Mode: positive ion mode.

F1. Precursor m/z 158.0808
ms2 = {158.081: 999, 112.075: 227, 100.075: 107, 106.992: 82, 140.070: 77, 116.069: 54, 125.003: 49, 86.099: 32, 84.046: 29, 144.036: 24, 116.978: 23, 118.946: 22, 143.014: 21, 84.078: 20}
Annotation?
Composition C7H12NO3+; not identified further. RT 46 s.
Peak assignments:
- 100.075: C5H10NO+ (loss of C2H2O2)
- 112.075: C6H10NO+ (loss of CH2O2)
- 140.070: C7H10NO2+ (loss of H2O)
- 158.081: C7H12NO3+ (precursor)

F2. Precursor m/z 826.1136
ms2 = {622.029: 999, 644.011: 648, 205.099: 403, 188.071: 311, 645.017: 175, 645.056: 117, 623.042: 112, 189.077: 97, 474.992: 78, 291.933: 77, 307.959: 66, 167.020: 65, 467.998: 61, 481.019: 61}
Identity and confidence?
No annotation. RT 87 s.

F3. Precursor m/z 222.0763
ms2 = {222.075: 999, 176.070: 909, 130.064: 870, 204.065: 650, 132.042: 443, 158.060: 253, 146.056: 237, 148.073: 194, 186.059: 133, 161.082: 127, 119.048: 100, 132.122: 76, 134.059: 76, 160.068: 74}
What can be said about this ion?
Ion C11H12NO4+, likely [M+H]+ of C11H11NO4; structure open. RT 119 s.
Peak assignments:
- 119.048: C8H7O+
- 130.064: C9H8N+ (loss of C2H4O4)
- 134.059: C8H8NO+ (loss of C3H4O3)
- 158.060: C10H8NO+ (loss of CH2O2 + H2O)
- 176.070: C10H10NO2+ (loss of CH2O2)
- 204.065: C11H10NO3+ (loss of H2O)
- 222.075: C11H12NO4+ (precursor)

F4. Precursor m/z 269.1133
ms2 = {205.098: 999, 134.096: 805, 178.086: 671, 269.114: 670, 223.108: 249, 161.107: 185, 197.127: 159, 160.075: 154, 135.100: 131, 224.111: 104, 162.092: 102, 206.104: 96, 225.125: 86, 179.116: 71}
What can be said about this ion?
Ion C12H17N2O5+, likely [M+H]+ of C12H16N2O5; structure open. Likely class: Carboxylic acids and derivatives. RT 132 s.
Chance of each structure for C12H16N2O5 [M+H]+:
- NC(CCCCn1c(C=O)ccc1C(=O)O)C(=O)O (in silico), p=0.18
- not listed, p=0.82
Peak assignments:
- 134.096: C9H12N+
- 160.075: C10H10NO+
- 161.107: C10H13N2+
- 162.092: C10H12NO+
- 178.086: C10H12NO2+ (loss of C2H5NO3)
- 205.098: C11H13N2O2+ (loss of CH2O2 + H2O)
- 223.108: C11H15N2O3+ (loss of CH2O2)
- 269.114: C12H17N2O5+ (precursor)

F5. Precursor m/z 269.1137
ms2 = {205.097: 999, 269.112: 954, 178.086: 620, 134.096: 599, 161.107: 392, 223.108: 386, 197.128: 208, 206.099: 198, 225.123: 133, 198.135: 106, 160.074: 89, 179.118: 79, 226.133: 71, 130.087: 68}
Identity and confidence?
Ion C12H17N2O5+, likely [M+H]+ of C12H16N2O5; structure open. Likely class: Carboxylic acids and derivatives. RT 133 s.
Chance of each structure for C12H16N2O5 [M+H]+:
- NC(CCCCn1c(C=O)ccc1C(=O)O)C(=O)O (in silico), p=0.18
- not listed, p=0.82
Peak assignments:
- 134.096: C9H12N+
- 161.107: C10H13N2+
- 178.086: C10H12NO2+ (loss of C2H5NO3)
- 179.118: C10H15N2O+ (loss of C2H2O4)
- 197.128: C10H17N2O2+ (loss of C2O3)
- 205.097: C11H13N2O2+ (loss of CH2O2 + H2O)
- 223.108: C11H15N2O3+ (loss of CH2O2)
- 225.123: C11H17N2O3+ (loss of CO2)
- 269.112: C12H17N2O5+ (precursor)

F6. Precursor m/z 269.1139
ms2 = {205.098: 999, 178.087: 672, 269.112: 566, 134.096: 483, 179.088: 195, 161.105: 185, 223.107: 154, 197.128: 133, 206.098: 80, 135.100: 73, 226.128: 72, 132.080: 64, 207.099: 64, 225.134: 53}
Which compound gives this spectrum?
Ion C12H17N2O5+, likely [M+H]+ of C12H16N2O5; structure open. Likely class: Carboxylic acids and derivatives. RT 134 s.
Chance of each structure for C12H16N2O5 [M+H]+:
- NC(CCCCn1c(C=O)ccc1C(=O)O)C(=O)O (in silico), p=0.18
- not listed, p=0.82
Peak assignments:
- 134.096: C9H12N+
- 178.087: C10H12NO2+ (loss of C2H5NO3)
- 197.128: C10H17N2O2+ (loss of C2O3)
- 205.098: C11H13N2O2+ (loss of CH2O2 + H2O)
- 223.107: C11H15N2O3+ (loss of CH2O2)
- 269.112: C12H17N2O5+ (precursor)

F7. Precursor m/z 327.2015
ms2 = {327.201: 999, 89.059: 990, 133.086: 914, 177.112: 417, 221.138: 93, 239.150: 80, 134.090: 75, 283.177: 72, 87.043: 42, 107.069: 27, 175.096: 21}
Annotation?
C14H30O8, seen as [M+H]+; assigned to heptaethylene glycol, OCCOCCOCCOCCOCCOCCOCCO. Likely class: Organooxygen compounds. RT 139 s.
Chance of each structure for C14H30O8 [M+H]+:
- heptaethylene glycol, OCCOCCOCCOCCOCCOCCOCCO, p=0.96
- not listed, p=0.04
Peak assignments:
- 87.043: C4H7O2+
- 89.059: C4H9O2+ (piece *CCOCCO)
- 133.086: C6H13O3+ (piece *CCOCCOCCO)
- 177.112: C8H17O4+ (piece *CCOCCOCCOCCO)
- 221.138: C10H21O5+ (piece *CCOCCOCCOCCOCCO)
- 327.201: C14H31O8+ (precursor)

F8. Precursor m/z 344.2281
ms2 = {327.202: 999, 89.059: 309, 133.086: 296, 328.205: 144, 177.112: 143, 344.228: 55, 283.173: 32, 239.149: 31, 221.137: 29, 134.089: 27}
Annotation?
C14H30O8, seen as [M+NH4]+; assigned to heptaethylene glycol, OCCOCCOCCOCCOCCOCCOCCO. Likely class: Organooxygen compounds. RT 139 s.
Chance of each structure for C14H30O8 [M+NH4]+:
- heptaethylene glycol, OCCOCCOCCOCCOCCOCCOCCO, p=0.97
- not listed, p=0.03
Peak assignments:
- 89.059: C4H9O2+ (piece *CCOCCO)
- 133.086: C6H13O3+ (piece *CCOCCOCCO)
- 177.112: C8H17O4+ (piece *CCOCCOCCOCCO)
- 327.202: C14H31O8+ (loss of NH3)
- 344.228: C14H34NO8+ (precursor)

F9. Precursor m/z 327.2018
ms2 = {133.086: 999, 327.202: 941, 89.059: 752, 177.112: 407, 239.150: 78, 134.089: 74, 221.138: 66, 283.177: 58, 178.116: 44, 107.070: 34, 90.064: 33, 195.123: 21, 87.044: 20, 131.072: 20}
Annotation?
Composition C14H31O8+; not identified further. Likely class: Organooxygen compounds. RT 140 s.
Peak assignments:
- 89.059: C4H9O2+
- 133.086: C6H13O3+
- 177.112: C8H17O4+
- 221.138: C10H21O5+
- 327.202: C14H31O8+ (precursor)

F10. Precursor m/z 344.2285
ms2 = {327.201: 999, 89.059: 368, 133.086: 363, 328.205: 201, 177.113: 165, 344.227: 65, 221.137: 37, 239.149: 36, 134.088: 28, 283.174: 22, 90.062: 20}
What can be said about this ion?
C14H30O8, seen as [M+NH4]+; assigned to heptaethylene glycol, OCCOCCOCCOCCOCCOCCOCCO. Likely class: Organooxygen compounds. RT 140 s.
Chance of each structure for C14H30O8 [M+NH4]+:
- heptaethylene glycol, OCCOCCOCCOCCOCCOCCOCCO, p=0.97
- not listed, p=0.03
Peak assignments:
- 89.059: C4H9O2+ (piece *CCOCCO)
- 133.086: C6H13O3+ (piece *CCOCCOCCO)
- 327.201: C14H31O8+ (loss of NH3)
- 344.227: C14H34NO8+ (precursor)

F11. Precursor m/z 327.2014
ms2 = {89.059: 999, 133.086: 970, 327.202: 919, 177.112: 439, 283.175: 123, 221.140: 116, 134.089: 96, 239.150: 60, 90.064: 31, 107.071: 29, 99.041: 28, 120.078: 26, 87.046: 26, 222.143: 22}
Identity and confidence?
C14H30O8, seen as [M+H]+; assigned to heptaethylene glycol, OCCOCCOCCOCCOCCOCCOCCO. Likely class: Organooxygen compounds. RT 141 s.
Chance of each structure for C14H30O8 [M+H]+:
- heptaethylene glycol, OCCOCCOCCOCCOCCOCCOCCO, p=0.96
- not listed, p=0.04
Peak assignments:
- 89.059: C4H9O2+ (piece *CCOCCO)
- 133.086: C6H13O3+ (piece *CCOCCOCCO)
- 177.112: C8H17O4+ (piece *CCOCCOCCOCCO)
- 283.175: C12H27O7+ (loss of C2H4O)
- 327.202: C14H31O8+ (precursor)

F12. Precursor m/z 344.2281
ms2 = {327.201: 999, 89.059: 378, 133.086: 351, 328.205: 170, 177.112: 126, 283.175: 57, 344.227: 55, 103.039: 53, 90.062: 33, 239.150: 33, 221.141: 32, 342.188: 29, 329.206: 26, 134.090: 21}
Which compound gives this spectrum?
C14H30O8, seen as [M+NH4]+; assigned to heptaethylene glycol, OCCOCCOCCOCCOCCOCCOCCO. Likely class: Organooxygen compounds. RT 141 s.
Chance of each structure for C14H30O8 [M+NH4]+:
- heptaethylene glycol, OCCOCCOCCOCCOCCOCCOCCO, p=0.97
- not listed, p=0.03
Peak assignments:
- 89.059: C4H9O2+ (piece *CCOCCO)
- 103.039: C4H7O3+
- 133.086: C6H13O3+ (piece *CCOCCOCCO)
- 177.112: C8H17O4+ (piece *CCOCCOCCOCCO)
- 283.175: C12H27O7+ (piece *OCCOCCOCCOCCOCCOCCO)
- 327.201: C14H31O8+ (loss of NH3)
- 344.227: C14H34NO8+ (precursor)

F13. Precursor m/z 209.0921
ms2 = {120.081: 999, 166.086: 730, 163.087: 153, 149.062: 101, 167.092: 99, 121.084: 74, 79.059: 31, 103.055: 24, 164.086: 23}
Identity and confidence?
Composition C10H13N2O3+; not identified further. Another ion of the same compound would help confirm this. RT 145 s.
Peak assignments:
- 120.081: C8H10N+ (loss of C2H3NO3)
- 163.087: C9H11N2O+ (loss of CH2O2)
- 166.086: C9H12NO2+ (loss of HNCO)

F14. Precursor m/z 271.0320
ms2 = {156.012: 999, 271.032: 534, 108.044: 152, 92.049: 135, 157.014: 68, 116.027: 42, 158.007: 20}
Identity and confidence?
Neutral formula C9H10N4O2S2 ([M+H]+); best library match sulfamethizole, SMILES Cc1nnc(NS(=O)(=O)c2ccc(N)cc2)s1. Class: Benzene and substituted derivatives. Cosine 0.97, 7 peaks. RT 148 s.
Peak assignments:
- 92.049: C6H6N+ (piece *c1ccc(N)cc1)
- 108.044: C6H6NO+
- 116.027: C3H6N3S+
- 156.012: C6H6NO2S+ (piece *S(=O)(=O)c1ccc(N)cc1)
- 271.032: C9H11N4O2S2+ (precursor)

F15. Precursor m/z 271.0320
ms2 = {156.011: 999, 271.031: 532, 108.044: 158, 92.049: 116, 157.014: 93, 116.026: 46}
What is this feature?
Neutral formula C9H10N4O2S2 ([M+H]+); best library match sulfamethizole, SMILES Cc1nnc(NS(=O)(=O)c2ccc(N)cc2)s1. (Benzene and substituted derivatives). RT 149 s.
Peak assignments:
- 92.049: C6H6N+ (piece *c1ccc(N)cc1)
- 108.044: C6H6NO+
- 156.011: C6H6NO2S+ (piece *S(=O)(=O)c1ccc(N)cc1)
- 271.031: C9H11N4O2S2+ (precursor)

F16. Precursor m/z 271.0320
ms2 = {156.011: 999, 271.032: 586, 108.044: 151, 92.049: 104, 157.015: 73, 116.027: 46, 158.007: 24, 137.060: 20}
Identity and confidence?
Level 2: sulfamethizole | C9H10N4O2S2 | [M+H]+ | Cc1nnc(NS(=O)(=O)c2ccc(N)cc2)s1. Class: Benzene and substituted derivatives. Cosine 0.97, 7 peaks. RT 150 s.
Peak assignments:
- 92.049: C6H6N+ (piece *c1ccc(N)cc1)
- 108.044: C6H6NO+
- 116.027: C3H6N3S+
- 156.011: C6H6NO2S+ (piece *S(=O)(=O)c1ccc(N)cc1)
- 271.032: C9H11N4O2S2+ (precursor)

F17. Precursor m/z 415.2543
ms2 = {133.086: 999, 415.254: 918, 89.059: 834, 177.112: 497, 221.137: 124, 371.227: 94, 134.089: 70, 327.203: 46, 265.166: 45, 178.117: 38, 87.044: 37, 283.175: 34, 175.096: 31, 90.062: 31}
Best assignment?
Putatively Nonaethylene glycol (C18H38O10, [M+H]+): OCCOCCOCCOCCOCCOCCOCCOCCOCCO. (Organic oxygen compounds > Organooxygen compounds). RT 155 s.
Peak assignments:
- 87.044: C4H7O2+
- 89.059: C4H9O2+ (piece *CCOCCO)
- 133.086: C6H13O3+ (piece *CCOCCOCCO)
- 175.096: C8H15O4+
- 177.112: C8H17O4+ (piece *CCOCCOCCOCCO)
- 283.175: C12H27O7+ (piece *OCCOCCOCCOCCOCCOCCO)
- 371.227: C16H35O9+ (loss of C2H4O)
- 415.254: C18H39O10+ (precursor)

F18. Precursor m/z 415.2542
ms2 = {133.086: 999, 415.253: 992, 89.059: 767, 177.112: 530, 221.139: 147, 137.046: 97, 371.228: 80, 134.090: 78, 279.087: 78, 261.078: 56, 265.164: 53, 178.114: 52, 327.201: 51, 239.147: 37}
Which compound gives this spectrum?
[M+H]+, C18H38O10, OCCOCCOCCOCCOCCOCCOCCOCCOCCO, Nonaethylene glycol [level 2]. Belongs to Organic oxygen compounds > Organooxygen compounds. RT 157 s.
Peak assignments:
- 89.059: C4H9O2+ (piece *CCOCCO)
- 133.086: C6H13O3+ (piece *CCOCCOCCO)
- 177.112: C8H17O4+ (piece *CCOCCOCCOCCO)
- 265.164: C12H25O6+ (piece *CCOCCOCCOCCOCCOCCO)
- 327.201: C14H31O8+ (piece *OCCOCCOCCOCCOCCOCCOCCO)
- 371.228: C16H35O9+ (loss of C2H4O)
- 415.253: C18H39O10+ (precursor)

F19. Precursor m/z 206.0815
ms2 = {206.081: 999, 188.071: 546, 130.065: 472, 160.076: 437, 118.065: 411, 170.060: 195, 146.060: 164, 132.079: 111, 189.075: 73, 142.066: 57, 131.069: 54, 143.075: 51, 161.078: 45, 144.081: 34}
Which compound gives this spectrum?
C11H11NO3, seen as [M+H]+. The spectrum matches Indolelactic acid, OC(=O)C(O)Cc1c[nH]c2ccccc12 (MSI level 2). (Indoles and derivatives). RT 165 s.
Peak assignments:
- 118.065: C8H8N+ (piece *c1c[nH]c2ccccc12)
- 130.065: C9H8N+ indolylmethyl (quinolinium)
- 142.066: C10H8N+ (loss of CH2O2 + H2O)
- 144.081: C10H10N+ (loss of CH2O3)
- 146.060: C9H8NO+ (loss of C2H4O2)
- 160.076: C10H10NO+ (loss of CH2O2)
- 170.060: C11H8NO+ (loss of 2 H2O)
- 188.071: C11H10NO2+ (loss of H2O)
- 206.081: C11H12NO3+ (precursor)

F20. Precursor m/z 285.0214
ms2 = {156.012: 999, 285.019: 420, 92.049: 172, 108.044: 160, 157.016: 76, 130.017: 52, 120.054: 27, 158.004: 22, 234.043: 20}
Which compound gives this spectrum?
Neutral formula C10H9ClN4O2S ([M+H]+); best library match Sulfachloropyridazine, SMILES Nc1ccc(S(=O)(=O)Nc2ccc(Cl)nn2)cc1. Ambiguous: Sulfaclozine (Nc1ccc(S(=O)(=O)Nc2cncc(Cl)n2)cc1) fits too. Compound class: Benzene and substituted derivatives. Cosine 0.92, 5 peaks. RT 165 s.
Peak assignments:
- 92.049: C6H6N+
- 108.044: C6H6NO+
- 130.017: C4H5ClN3+
- 156.012: C6H6NO2S+
- 285.019: C10H10ClN4O2S+ (precursor)

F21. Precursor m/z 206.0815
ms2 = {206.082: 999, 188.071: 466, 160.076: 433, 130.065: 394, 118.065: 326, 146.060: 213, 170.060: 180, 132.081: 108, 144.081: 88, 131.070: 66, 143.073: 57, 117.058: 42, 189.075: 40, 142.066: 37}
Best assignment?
Level 2: Indolelactic acid | C11H11NO3 | [M+H]+ | C(O)(Cc1c[nH]c2ccccc12)C(=O)O. Class: Indoles and derivatives. RT 166 s.
Peak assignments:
- 118.065: C8H8N+ (piece *c1c[nH]c2ccccc12)
- 130.065: C9H8N+ indolylmethyl (quinolinium)
- 132.081: C9H10N+ (piece *Cc1c[nH]c2ccccc12)
- 143.073: C10H9N+•
- 144.081: C10H10N+ (loss of CH2O3)
- 146.060: C9H8NO+ (loss of C2H4O2)
- 160.076: C10H10NO+ (loss of CH2O2)
- 170.060: C11H8NO+ (loss of 2 H2O)
- 188.071: C11H10NO2+ (loss of H2O)
- 206.082: C11H12NO3+ (precursor)

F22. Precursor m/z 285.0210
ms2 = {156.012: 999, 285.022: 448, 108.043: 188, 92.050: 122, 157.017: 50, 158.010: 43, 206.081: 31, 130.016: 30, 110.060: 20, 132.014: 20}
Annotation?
Neutral formula C10H9ClN4O2S ([M+H]+); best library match Sulfachloropyridazine, SMILES c1cc(NS(=O)(=O)c2ccc(N)cc2)nnc1Cl. Ambiguous: Sulfaclozine (Nc1ccc(S(=O)(=O)Nc2cncc(Cl)n2)cc1) fits too. Belongs to Benzene and substituted derivatives. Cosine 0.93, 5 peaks. RT 167 s.
Peak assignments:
- 92.050: C6H6N+
- 108.043: C6H6NO+
- 110.060: C6H8NO+
- 130.016: C4H5ClN3+
- 156.012: C6H6NO2S+
- 285.022: C10H10ClN4O2S+ (precursor)

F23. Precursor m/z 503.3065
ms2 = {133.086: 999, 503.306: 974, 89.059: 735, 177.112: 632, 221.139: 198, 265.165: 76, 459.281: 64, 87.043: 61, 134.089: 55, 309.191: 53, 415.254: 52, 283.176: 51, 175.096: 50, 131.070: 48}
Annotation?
Neutral formula C22H46O12 ([M+H]+); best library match undecaethylene glycol, SMILES OCCOCCOCCOCCOCCOCCOCCOCCOCCOCCOCCO. Compound class: Organooxygen compounds. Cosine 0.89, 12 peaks. RT 168 s.
Peak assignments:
- 87.043: C4H7O2+
- 89.059: C4H9O2+ (piece *CCOCCO)
- 131.070: C6H11O3+
- 133.086: C6H13O3+ (piece *CCOCCOCCO)
- 175.096: C8H15O4+
- 177.112: C8H17O4+ (piece *CCOCCOCCOCCO)
- 221.139: C10H21O5+ (piece *CCOCCOCCOCCOCCO)
- 265.165: C12H25O6+ (piece *CCOCCOCCOCCOCCOCCO)
- 503.306: C22H47O12+ (precursor)

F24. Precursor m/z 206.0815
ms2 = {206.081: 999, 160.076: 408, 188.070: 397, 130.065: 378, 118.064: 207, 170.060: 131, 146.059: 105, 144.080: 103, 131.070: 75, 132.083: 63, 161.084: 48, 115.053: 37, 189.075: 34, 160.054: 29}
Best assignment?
Neutral formula C11H11NO3 ([M+H]+); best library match Indolelactic acid, SMILES O=C(O)C(O)Cc1c[nH]c2ccccc12. Compound class: Indoles and derivatives. RT 168 s.
Peak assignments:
- 115.053: C9H7+ (loss of C2H5NO3)
- 118.064: C8H8N+ (piece *c1c[nH]c2ccccc12)
- 130.065: C9H8N+ indolylmethyl (quinolinium)
- 144.080: C10H10N+ (loss of CH2O3)
- 146.059: C9H8NO+ (loss of C2H4O2)
- 160.076: C10H10NO+ (loss of CH2O2)
- 161.084: C10H11NO+•
- 170.060: C11H8NO+ (loss of 2 H2O)
- 188.070: C11H10NO2+ (loss of H2O)
- 206.081: C11H12NO3+ (precursor)

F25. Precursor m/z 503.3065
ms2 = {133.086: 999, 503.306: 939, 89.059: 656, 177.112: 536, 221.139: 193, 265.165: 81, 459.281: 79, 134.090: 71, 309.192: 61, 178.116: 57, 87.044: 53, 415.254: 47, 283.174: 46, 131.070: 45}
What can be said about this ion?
undecaethylene glycol, C22H46O12, [M+H]+, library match (level 2). SMILES OCCOCCOCCOCCOCCOCCOCCOCCOCCOCCOCCO. Compound class: Organooxygen compounds. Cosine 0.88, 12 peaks. RT 168 s.
Peak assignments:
- 87.044: C4H7O2+
- 89.059: C4H9O2+ (piece *CCOCCO)
- 131.070: C6H11O3+
- 133.086: C6H13O3+ (piece *CCOCCOCCO)
- 177.112: C8H17O4+ (piece *CCOCCOCCOCCO)
- 221.139: C10H21O5+ (piece *CCOCCOCCOCCOCCO)
- 283.174: C12H27O7+ (piece *OCCOCCOCCOCCOCCOCCO)
- 459.281: C20H43O11+ (loss of C2H4O)
- 503.306: C22H47O12+ (precursor)

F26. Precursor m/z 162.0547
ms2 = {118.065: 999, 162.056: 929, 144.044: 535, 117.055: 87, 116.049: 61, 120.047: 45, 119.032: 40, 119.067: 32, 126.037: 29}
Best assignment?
Ion C9H8NO2+, likely [M+H]+ of C9H7NO2; structure open. RT 173 s.
Chance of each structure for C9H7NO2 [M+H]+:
- Indole-3-carboxylic acid, O=C(O)c1c[nH]c2ccccc12, p=0.30
- 3aH-indole-6-carboxylic acid, O=C(O)C1=CC2=NC=CC2C=C1, p=0.07
- 3aH-indole-5-carboxylic acid, O=C(O)C1=CC2C=CN=C2C=C1, p=0.05
- not listed, p=0.58
Peak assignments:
- 116.049: C8H6N+ (loss of CH2O2)
- 118.065: C8H8N+ (loss of CO2)
- 144.044: C9H6NO+ (loss of H2O)
- 162.056: C9H8NO2+ (precursor)

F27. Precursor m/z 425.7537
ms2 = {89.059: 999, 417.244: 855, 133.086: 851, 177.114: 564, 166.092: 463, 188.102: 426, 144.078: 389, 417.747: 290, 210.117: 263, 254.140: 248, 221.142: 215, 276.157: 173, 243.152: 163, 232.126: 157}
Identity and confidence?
No annotation. RT 196 s.

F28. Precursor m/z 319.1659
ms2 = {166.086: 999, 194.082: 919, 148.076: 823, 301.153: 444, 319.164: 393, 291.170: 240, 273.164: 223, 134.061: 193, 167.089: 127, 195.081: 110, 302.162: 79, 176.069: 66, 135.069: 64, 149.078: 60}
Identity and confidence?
Ion C17H23N2O4+, likely [M+H]+ of C17H22N2O4; structure open. RT 201 s.
Peak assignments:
- 148.076: C9H10NO+
- 166.086: C9H12NO2+
- 194.082: C10H12NO3+
- 291.170: C16H23N2O3+ (loss of CO)
- 319.164: C17H23N2O4+ (precursor)

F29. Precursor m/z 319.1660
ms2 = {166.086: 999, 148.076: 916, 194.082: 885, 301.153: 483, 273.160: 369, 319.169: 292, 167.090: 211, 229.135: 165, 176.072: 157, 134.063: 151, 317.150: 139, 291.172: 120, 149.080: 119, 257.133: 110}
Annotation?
Ion C17H23N2O4+, likely [M+H]+ of C17H22N2O4; structure open. RT 206 s.
Peak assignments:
- 148.076: C9H10NO+
- 166.086: C9H12NO2+
- 194.082: C10H12NO3+
- 273.160: C16H21N2O2+ (loss of CH2O2)
- 301.153: C17H21N2O3+ (loss of H2O)

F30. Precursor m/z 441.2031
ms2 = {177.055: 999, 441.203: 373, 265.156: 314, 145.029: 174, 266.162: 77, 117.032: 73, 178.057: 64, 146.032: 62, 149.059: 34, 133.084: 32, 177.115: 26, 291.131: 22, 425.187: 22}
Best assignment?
C24H28N2O6, seen as [M+H]+; assigned to Diferuloyl putrescine, COc1cc(C=CC(=O)NCCCCNC(=O)C=Cc2ccc(O)c(OC)c2)ccc1O. Likely class: Cinnamic acids and derivatives. RT 209 s.
Chance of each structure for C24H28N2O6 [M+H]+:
- Diferuloyl putrescine, COc1cc(C=CC(=O)NCCCCNC(=O)C=Cc2ccc(O)c(OC)c2)ccc1O, p=0.91
- not listed, p=0.09
Peak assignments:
- 145.029: C9H5O2+
- 177.055: C10H9O3+ feruloyl acylium
- 441.203: C24H29N2O6+ (precursor)

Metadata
Organism or sample type: Homo sapiens
MS platform: maXis impact HD
This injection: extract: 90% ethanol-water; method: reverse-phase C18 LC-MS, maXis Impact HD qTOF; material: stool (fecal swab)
Project: American Gut Phase 1 - Metabolomics
